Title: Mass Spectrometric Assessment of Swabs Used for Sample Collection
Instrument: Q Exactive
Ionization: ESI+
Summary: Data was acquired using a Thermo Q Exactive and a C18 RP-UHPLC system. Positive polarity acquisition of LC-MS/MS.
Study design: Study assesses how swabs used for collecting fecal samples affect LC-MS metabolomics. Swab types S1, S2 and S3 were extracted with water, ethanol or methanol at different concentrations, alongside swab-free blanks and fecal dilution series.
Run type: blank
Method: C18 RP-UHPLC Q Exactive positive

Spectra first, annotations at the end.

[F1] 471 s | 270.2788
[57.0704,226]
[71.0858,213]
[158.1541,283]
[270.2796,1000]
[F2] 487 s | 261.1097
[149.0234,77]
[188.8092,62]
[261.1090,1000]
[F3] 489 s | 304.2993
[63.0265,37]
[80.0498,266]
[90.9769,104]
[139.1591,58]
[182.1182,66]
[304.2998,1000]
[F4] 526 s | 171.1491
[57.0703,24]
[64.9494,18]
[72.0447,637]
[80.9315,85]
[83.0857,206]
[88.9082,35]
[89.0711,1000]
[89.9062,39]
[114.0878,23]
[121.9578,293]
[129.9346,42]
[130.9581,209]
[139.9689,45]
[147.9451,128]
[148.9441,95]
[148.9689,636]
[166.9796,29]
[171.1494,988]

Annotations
F1 (270.2788): Ion C17H36NO+, likely [M+H]+ of C17H35NO; structure open.
Assigned peaks: 57.0704 C4H9+; 71.0858 C5H11+ loss of C12H25NO; 158.1541 C9H20NO+ loss of C8H16; 270.2796 C17H36NO+ (precursor)
Ranked candidates for C17H35NO [M+H]+: N,N-bis(2-ethylhexyl)formamide, CCCCC(CC)CN(C=O)CC(CC)CCCC (0.28); N,N-dioctylformamide, CCCCCCCCN(C=O)CCCCCCCC (0.06); N-octylnonanamide, CCCCCCCCNC(=O)CCCCCCCC (0.04); other (0.62)
F2 (261.1097): Ion C13H18NaO4+, likely [M+Na]+ of C13H18O4; structure open. This ion alone may not settle the call.
Assigned peaks: 149.0234 C8H5O3+ loss of C5H13NaO; 261.1090 C13H18NaO4+ (precursor)
F3 (304.2993): Ion formula C21H38N+; adduct and structure open. Likely class: Pyridines and derivatives.
Assigned peaks: 80.0498 C5H6N+; 304.2998 C21H38N+ (precursor)
F4 (171.1491): Ion C9H19N2O+, likely [M+H]+ of C9H18N2O; structure open.
Assigned peaks: 72.0447 C3H6NO+ loss of C6H13N; 83.0857 C6H11+ loss of C3H8N2O; 89.0711 C3H9N2O+ loss of C6H10; 171.1494 C9H19N2O+ (precursor)
Ranked candidates for C9H18N2O [M+H]+: 3-Cyclohexyl-1,1-dimethylurea, CN(C)C(=O)NC1CCCCC1 (0.30); other (0.70)
